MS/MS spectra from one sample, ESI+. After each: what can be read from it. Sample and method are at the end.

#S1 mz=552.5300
81.0701; 48 <C6H9+> / 82.0653; 46 <C5H8N+> / 93.0698; 28 / 95.0856; 49 <C7H11+> / 107.0856; 28 / 109.1012; 28 / 121.1013; 31 / 252.2685; 101 <C17H34N+> / 264.2683; 999 <C18H34N+> / 265.2720; 96 / 278.2838; 129 <C19H36N+> / 282.2786; 107 <C18H36NO+> / 292.2994; 89 <C20H38N+> / 534.5248; 60 <C35H68NO2+ (loss of H2O)>
-> Ion C35H70NO3+, likely [M+H]+ of C35H69NO3; structure open. (p = 0.96). tR 363 s.

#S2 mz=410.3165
69.0702; 163 <C5H9+> / 81.0700; 453 <C6H9+> / 95.0856; 374 <C7H11+> / 107.0856; 158 <C8H11+> / 109.1012; 303 <C8H13+> / 121.1011; 202 / 135.1168; 214 / 149.1325; 138 <C11H17+> / 150.0678; 175 <C9H10O2+•> / 151.0754; 999 <C9H11O2+> / 189.0910; 352 <C12H13O2+> / 191.1068; 445 <C12H15O2+> / 203.1073; 148 <C13H15O2+> / 410.3153; 248 <precursor>
-> Formula only (level 4): ion C28H42O2+; adduct uncertain. tR 364 s.

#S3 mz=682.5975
57.0704; 343 <C4H9+> / 67.0546; 394 <C5H7+> / 69.0702; 343 <C5H9+> / 81.0701; 755 <C6H9+> / 83.0857; 336 <C6H11+> / 93.0700; 283 <C7H9+> / 95.0856; 999 <C7H11+> / 97.1012; 530 <C7H13+> / 107.0856; 347 <C8H11+> / 109.1012; 676 <C8H13+> / 121.1013; 409 / 123.1167; 370 <C9H15+> / 133.1012; 272 / 527.4818; 588
-> Ion C41H80NO6+, likely [M+NH4]+ of C41H76O6; structure open. (p = 0.94). tR 365 s.

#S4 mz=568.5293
60.0448; 199 <C2H6NO+> / 67.0546; 118 <C5H7+> / 81.0700; 207 <C6H9+> / 83.0856; 105 <C6H11+> / 95.0855; 228 <C7H11+> / 109.1012; 140 <C8H13+> / 242.2477; 418 <C15H32NO+> / 252.2683; 168 <C17H34N+> / 256.2632; 236 <C16H34NO+> / 266.2838; 331 <C18H36N+> / 270.2787; 197 <C17H36NO+> / 284.2941; 368 <C18H38NO+> / 508.5084; 999 <C33H66NO2+ (loss of C2H4O2)> / 550.5187; 263 <C35H68NO3+ (loss of H2O)>
-> Ion C35H70NO4+, likely [M+H]+ of C35H69NO4; structure open. (p = 0.90). tR 366 s.

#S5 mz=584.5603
57.0704; 122 <C4H9+> / 60.0449; 369 <C2H6NO+> / 67.0546; 151 <C5H7+> / 69.0702; 188 <C5H9+> / 81.0701; 298 <C6H9+> / 83.0857; 203 <C6H11+> / 95.0856; 290 <C7H11+> / 97.1012; 184 <C7H13+> / 109.1012; 174 <C8H13+> / 280.2994; 404 <C19H38N+> / 298.3097; 585 <C19H40NO+> / 548.5398; 232 <C36H70NO2+ (loss of 2 H2O)> / 566.5508; 999 <C36H72NO3+ (loss of H2O)> / 567.5549; 125
-> Ion C36H74NO4+, likely [M+H]+ of C36H73NO4; structure open. (p = 0.98). tR 368 s.

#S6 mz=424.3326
69.0702; 101 <C5H9+> / 81.0700; 410 <C6H9+> / 93.0700; 66 <C7H9+> / 95.0856; 190 <C7H11+> / 107.0855; 89 <C8H11+> / 109.1012; 162 <C8H13+> / 121.1012; 112 / 123.1168; 87 <C9H15+> / 135.1169; 86 / 164.0832; 231 <C10H12O2+•> / 165.0910; 999 <C10H13O2+> / 203.1067; 210 <C13H15O2+> / 205.1224; 167 <C13H17O2+> / 424.3332; 232 <precursor>
-> Formula only (level 4): ion C29H44O2+; adduct uncertain. tR 370 s.

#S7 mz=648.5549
67.0546; 567 <C5H7+> / 81.0700; 999 <C6H9+> / 83.0857; 320 <C6H11+> / 93.0699; 371 <C7H9+> / 95.0855; 903 <C7H11+> / 97.1012; 475 <C7H13+> / 107.0856; 487 <C8H11+> / 109.1012; 739 <C8H13+> / 121.1012; 362 / 123.1168; 323 <C9H15+> / 125.0961; 546 <C8H13O+> / 135.1169; 363 / 149.1324; 297 <C11H17+> / 307.2627; 328 <C20H35O2+>
-> Composition C40H74NO5+; not identified further. (p = 0.97). tR 371 s.

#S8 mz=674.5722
81.0700; 355 <C6H9+> / 87.0442; 237 <C4H7O2+> / 95.0855; 358 <C7H11+> / 97.1014; 157 <C7H13+> / 107.0853; 243 <C8H11+> / 109.1012; 256 <C8H13+> / 125.0963; 168 <C8H13O+> / 145.1013; 206 <C11H13+> / 147.1170; 201 <C11H15+> / 215.1795; 187 <C16H23+> / 309.2571; 430 <C23H33+> / 337.2515; 261 <C24H33O+> / 355.2636; 999 <C24H35O2+> / 357.2789; 527 <C24H37O2+>
-> Ion formula probably C42H76NO5+. (p = 0.73). tR 371 s.

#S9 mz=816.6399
57.0704; 277 <C4H9+> / 59.0496; 112 <C3H7O+> / 69.0702; 70 <C5H9+> / 71.0859; 272 <C5H11+> / 73.0651; 120 <C4H9O+> / 81.0701; 62 <C6H9+> / 85.1014; 212 <C6H13+> / 87.0442; 162 <C4H7O2+> / 89.0598; 999 <C4H9O2+> / 97.1014; 97 <C7H13+> / 117.0912; 111 <C6H13O2+> / 133.0860; 462 / 177.1120; 119 <C8H17O4+> / 184.0737; 134 <C9H12O4+•>
-> Ion C42H90NO13+, likely [M+NH4]+ of C42H86O13; structure open. Class: Organooxygen compounds. (p = 0.95). tR 372 s.
Ranked candidates for C42H86O13 [M+NH4]+: CCCCCCCCCCCCCCCCCCOCCOCCOCCOCCOCCOCCOCCOCCOCCOCCOCCOCCO (49%); other (51%)

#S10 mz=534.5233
67.0546; 31 / 81.0703; 39 / 82.0651; 51 <C5H8N+> / 93.0699; 28 / 95.0856; 56 <C7H11+> / 250.2532; 90 <C17H32N+> / 252.2685; 102 <C17H34N+> / 262.2522; 35 / 264.2682; 999 <C18H34N+> / 265.2723; 63 / 278.2833; 60 <C19H36N+> / 282.2794; 116 <C18H36NO+> / 292.2993; 69 <C20H38N+> / 534.5252; 81 <precursor>
-> [M+H-H2O]+ of Cer 18:1;O2/17:0, C35H69NO3 (rule-based lipid annotation). Double-bond positions are not determined. tR 379 s.

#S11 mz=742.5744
57.0339; 50 <C3H5O+> / 59.0497; 77 <C3H7O+> / 81.0700; 46 <C6H9+> / 83.0856; 28 / 86.0965; 112 <C5H12N+> / 87.0442; 31 / 95.0856; 46 <C7H11+> / 107.0853; 26 / 121.1010; 30 / 124.9999; 45 <C2H6O4P+> / 165.0909; 101 <C10H13O2+> / 184.0733; 999 <C5H15NO4P+>
-> Lipid: PC O-34:3 (C42H80NO7P, [M+H]+). tR 384 s.

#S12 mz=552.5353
60.0448; 58 <C2H6NO+> / 81.0700; 82 <C6H9+> / 95.0856; 79 <C7H11+> / 250.2528; 97 <C17H32N+> / 252.2683; 98 <C17H34N+> / 264.2683; 999 <C18H34N+> / 265.2722; 56 / 266.2834; 93 <C18H36N+> / 268.2630; 99 <C17H34NO+> / 278.2834; 87 <C19H36N+> / 282.2779; 163 <C18H36NO+> / 284.2944; 142 <C18H38NO+> / 292.2988; 91 <C20H38N+> / 534.5243; 273 <C35H68NO2+ (loss of H2O)>
-> ceramide; Cer 18:1;O2/17:0; C35H69NO3; [M+H]+. tR 384 s.

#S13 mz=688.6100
57.0704; 142 <C4H9+> / 69.0702; 74 <C5H9+> / 71.0858; 154 <C5H11+> / 81.0701; 139 <C6H9+> / 83.0857; 109 <C6H11+> / 85.1012; 90 <C6H13+> / 95.0856; 229 <C7H11+> / 97.1012; 110 <C7H13+> / 109.1013; 119 <C8H13+> / 123.1167; 78 <C9H15+> / 239.2371; 126 <C16H31O+> / 313.2730; 999 <C19H37O3+> / 314.2762; 73 / 339.2912; 53 <C21H39O3+>
-> Ion C40H82NO7+, likely [M+NH4]+ of C40H78O7; structure open. Class: Glycerolipids. (p = 0.91). tR 386 s.
Ranked candidates for C40H78O7 [M+NH4]+: CCCCCCCCCCCCCCCCCC(=O)OCC(O)COCC(O)COC(=O)CCCCCCCCCCCCCCC (in silico) (6%); CCCCCCCCCCCCCCCCCC(=O)OCC(COC(=O)CCCCCCCCCCCCCCC)OCC(O)CO (4%); CCCCCCCCCCCCCCCCCC(=O)OCC(CO)OC(CO)COC(=O)CCCCCCCCCCCCCCC (4%); other (86%)

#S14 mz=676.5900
67.0546; 187 <C5H7+> / 81.0700; 548 <C6H9+> / 93.0699; 239 <C7H9+> / 95.0855; 383 <C7H11+> / 107.0855; 300 <C8H11+> / 109.1011; 392 <C8H13+> / 119.0857; 168 <C9H11+> / 121.1012; 220 / 135.1168; 271 / 147.1168; 160 <C11H15+> / 149.1326; 181 <C11H17+> / 161.1327; 154 <C12H17+> / 357.2791; 999 <C24H37O2+> / 358.2831; 206
-> Ion C42H78NO5+, likely [M+NH4]+ of C42H74O5; structure open. Class: Steroids and steroid derivatives. (p = 0.91). tR 391 s.
Ranked candidates for C42H74O5 [M+NH4]+: CCCCCCCCCCCCCCCCCC(=O)OC1CCC2(C)C(C1)CC(O)C1C2CCC2(C)C(C(C)CCC(=O)O)CCC12 (in silico) (7%); CCCCCCCCCCCCCCCCCC(=O)OC1CCC2(C)C(CCC3C2CC(O)C2(C)C(C(C)CCC(=O)O)CCC32)C1 (4%); CCCCCCCCCCCCCCCC(=O)OC1CCC2(C)C(CCC3C2CC(O)C2(C)C(C(C)CCC(=O)OCC)CCC32)C1 (in silico) (3%); other (86%)

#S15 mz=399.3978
69.0702; 323 <C5H9+> / 81.0700; 725 <C6H9+> / 83.0857; 332 <C6H11+> / 95.0856; 999 <C7H11+> / 97.1012; 317 <C7H13+> / 109.1013; 707 <C8H13+> / 121.1013; 451 / 123.1168; 449 <C9H15+> / 135.1169; 524 / 137.1327; 276 <C10H17+> / 149.1326; 609 <C11H17+> / 163.1482; 368 <C12H19+> / 177.1637; 270 <C13H21+> / 399.3996; 467 <precursor>
-> Composition C29H51+; not identified further. (p = 0.92). tR 393 s.

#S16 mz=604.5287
67.0546; 141 <C5H7+> / 81.0700; 293 <C6H9+> / 83.0857; 99 <C6H11+> / 93.0700; 113 <C7H9+> / 95.0855; 315 <C7H11+> / 107.0856; 119 <C8H11+> / 109.1011; 199 <C8H13+> / 119.0856; 106 <C9H11+> / 121.1012; 105 / 123.1167; 96 <C9H15+> / 147.1172; 131 <C11H15+> / 544.5056; 198 <C36H66NO2+ (loss of C2H4O2)> / 587.5035; 91 <C38H67O4+ (loss of NH3)> / 604.5276; 999 <precursor>
-> Composition C38H70NO4+; not identified further. (p = 0.97). tR 393 s.

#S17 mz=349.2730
69.0702; 18 / 71.0857; 32 <C5H11+> / 81.0700; 37 <C6H9+> / 95.0854; 51 <C7H11+> / 109.0647; 35 <C7H9O+> / 109.1010; 17 / 119.0851; 19 / 121.1010; 37 / 123.0805; 146 <C8H11O+> / 179.1431; 643 <C12H19O+> / 180.1464; 32 / 293.2108; 119 <C18H29O3+ (loss of C4H8)> / 331.2631; 62 <C22H35O2+ (loss of H2O)> / 349.2739; 999 <precursor>
-> Composition C22H37O3+; not identified further. (p = 0.99). tR 396 s.

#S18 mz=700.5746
57.0340; 46 <C3H5O+> / 59.0496; 120 <C3H7O+> / 67.0546; 21 / 81.0699; 47 <C6H9+> / 87.0443; 135 <C4H7O2+> / 95.0855; 55 <C7H11+> / 99.0441; 41 <C5H7O2+> / 107.0855; 38 / 119.0854; 44 <C9H11+> / 252.2688; 111 <C17H34N+> / 264.2684; 999 <C18H34N+> / 265.2714; 63 / 282.2769; 78 / 520.5076; 58 <C34H66NO2+>
-> Level 3: HexCer 18:1;O2/16:0 | C40H77NO8 | [M+H]+. tR 404 s.

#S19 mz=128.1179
58.0656; 53 <C3H8N+ (loss of C3H6N2)> / 59.0609; 78 / 60.0449; 33 / 70.0654; 275 <C4H8N+ (loss of C2H6N2)> / 81.0449; 20 / 83.0606; 29 <C4H7N2+ (loss of C2H7N)> / 84.0809; 31 <C5H10N+ (loss of CH4N2)> / 85.0762; 141 / 86.0602; 64 / 87.0916; 24 / 100.0871; 34 / 111.0917; 999 <C6H11N2+ (loss of NH3)> / 112.0951; 33 / 128.1180; 137 <precursor>
-> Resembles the [M+H]+ spectrum of 1-Methylhistamine (Cn1cnc(CCN)c1, m/z 126.1026); the precursor differs by +H2. That gives C6H13N3 ([M+H]+). The scaffold is a hypothesis. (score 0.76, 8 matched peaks). tR 405 s.

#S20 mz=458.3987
69.0702; 57 <C5H9+> / 81.0701; 103 <C6H9+> / 85.0286; 135 <C4H5O2+> / 95.0856; 161 <C7H11+> / 97.1011; 57 <C7H13+> / 107.0856; 74 <C8H11+> / 109.1012; 90 <C8H13+> / 119.0857; 140 <C9H11+> / 121.1011; 57 / 149.1326; 65 <C11H17+> / 423.3605; 142 <C30H47O+ (loss of H2O + NH3)> / 440.3886; 211 <C30H50NO+ (loss of H2O)> / 441.3720; 354 <C30H49O2+ (loss of NH3)> / 458.3993; 999 <precursor>
-> Composition C30H52NO2+; not identified further. (p = 1.00). tR 426 s.

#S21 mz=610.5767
60.0448; 344 <C2H6NO+> / 67.0546; 226 <C5H7+> / 81.0700; 216 <C6H9+> / 83.0858; 135 <C6H11+> / 93.0699; 201 <C7H9+> / 95.0855; 260 <C7H11+> / 107.0859; 179 <C8H11+> / 109.1013; 134 <C8H13+> / 121.1012; 328 / 135.1168; 157 / 264.2684; 313 <C18H34N+> / 282.2781; 498 <C18H36NO+> / 592.5662; 999 <C38H74NO3+ (loss of H2O)> / 593.5695; 147
-> [M+H]+ of Cer 38:1;O3, C38H75NO4. (p = 0.91). tR 427 s.

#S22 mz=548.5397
59.0497; 85 <C3H7O+> / 67.0546; 28 / 81.0701; 23 / 82.0652; 53 <C5H8N+> / 87.0441; 154 <C4H7O2+> / 95.0855; 22 / 252.2688; 93 <C17H34N+> / 264.2683; 999 <C18H34N+> / 265.2720; 69 / 282.2788; 108 <C18H36NO+> / 284.2948; 21 / 548.5411; 40 <precursor>
-> ceramide; Cer 18:1;O2/18:0; C36H71NO3; [M+H-H2O]+. Double-bond positions are not determined. tR 432 s.

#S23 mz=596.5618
60.0448; 225 <C2H6NO+> / 67.0546; 120 <C5H7+> / 81.0700; 168 <C6H9+> / 95.0856; 206 <C7H11+> / 109.1013; 115 <C8H13+> / 256.2636; 240 <C16H34NO+> / 266.2841; 310 <C18H36N+> / 270.2790; 452 <C17H36NO+> / 280.2990; 135 <C19H38N+> / 284.2944; 391 <C18H38NO+> / 298.3097; 141 <C19H40NO+> / 536.5401; 999 <C35H70NO2+ (loss of C2H4O2)> / 537.5449; 157 / 578.5518; 247 <C37H72NO3+ (loss of H2O)>
-> Ion C37H74NO4+, likely [M+H]+ of C37H73NO4; structure open. (p = 0.95). tR 434 s.

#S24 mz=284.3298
57.0704; 138 <C4H9+> / 60.0813; 37 <C3H10N+> / 69.0702; 37 <C5H9+> / 71.0859; 120 <C5H11+> / 81.0703; 24 / 83.0856; 23 / 85.1013; 78 <C6H13+> / 95.0857; 25 / 107.9669; 29 / 135.1173; 13 / 233.8994; 15 / 242.2843; 599 <C16H36N+ (loss of C3H6)> / 243.2876; 161 / 284.3308; 999 <precursor>
-> Composition C19H42N+; not identified further. Class: Organonitrogen compounds. (p = 1.00). tR 456 s.

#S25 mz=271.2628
55.0548; 269 <C4H7+> / 57.0704; 999 <C4H9+> / 67.0546; 160 <C5H7+> / 69.0701; 578 <C5H9+> / 71.0859; 433 <C5H11+> / 81.0700; 509 <C6H9+> / 83.0857; 147 <C6H11+> / 85.1012; 318 <C6H13+> / 95.0854; 614 <C7H11+> / 97.0649; 138 <C6H9O+> / 97.1013; 142 <C7H13+> / 109.1013; 422 <C8H13+> / 133.1013; 253 / 271.2635; 259 <precursor>
-> Ion C17H35O2+, likely [M+H]+ of C17H34O2; structure open. (p = 0.93). tR 520 s.

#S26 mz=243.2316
55.0548; 199 <C4H7+> / 57.0704; 999 <C4H9+> / 67.0545; 179 <C5H7+> / 69.0702; 254 <C5H9+> / 71.0860; 608 <C5H11+> / 81.0702; 310 <C6H9+> / 83.0855; 245 <C6H11+> / 85.1013; 288 <C6H13+> / 89.0597; 248 / 95.0856; 387 <C7H11+> / 103.0755; 181 <C5H11O2+> / 109.1015; 216 / 123.0802; 193 / 243.2321; 214 <precursor>
-> Tentative: Pentadecanoic acid (C15H30O2, [M+H]+), C(CCCC)CCCCCCCCCC(=O)O, or a close isomer. In shorthand, FA 15:0. Branching and double-bond position are not determined by this spectrum. tR 522 s.

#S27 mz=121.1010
56.9653; 66 / 67.0548; 152 <C5H7+ (loss of C4H6)> / 76.0220; 49 / 79.0545; 489 <C6H7+ (loss of C3H6)> / 81.0447; 50 / 91.0544; 344 <C7H7+ (loss of C2H6)> / 93.0699; 999 <C7H9+ (loss of C2H4)> / 94.0648; 42 / 95.0491; 191 / 103.0543; 373 / 105.0443; 47 / 105.0699; 274 <C8H9+ (loss of CH4)> / 116.9662; 216 / 121.1011; 696
-> Composition C9H13+; not identified further. (p = 1.00). tR 532 s.
Ranked candidates for C9H14O [M+H-H2O]+: 2-methylocta-3,5,7-trien-2-ol, C=CC=CC=CC(C)(C)O (6%); nona-3,5,7-trien-2-ol, CC=CC=CC=CC(C)O (6%); 2,6-dimethylhept-5-en-3-yn-2-ol, CC(C)=CC#CC(C)(C)O (4%); other (84%)

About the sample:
Organism or sample type: Homo sapiens
Instrument: Q Exactive
Study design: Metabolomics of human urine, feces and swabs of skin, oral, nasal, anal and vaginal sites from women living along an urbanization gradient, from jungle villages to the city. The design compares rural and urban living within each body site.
Extract: ethanol-water (9:1)
Method: C18 positive ESI, Q Exactive
Material: feces
Clinical group: healthy
Project: Amerindians UrbanizationGradient
Keywords: feces, urine, skin, urban
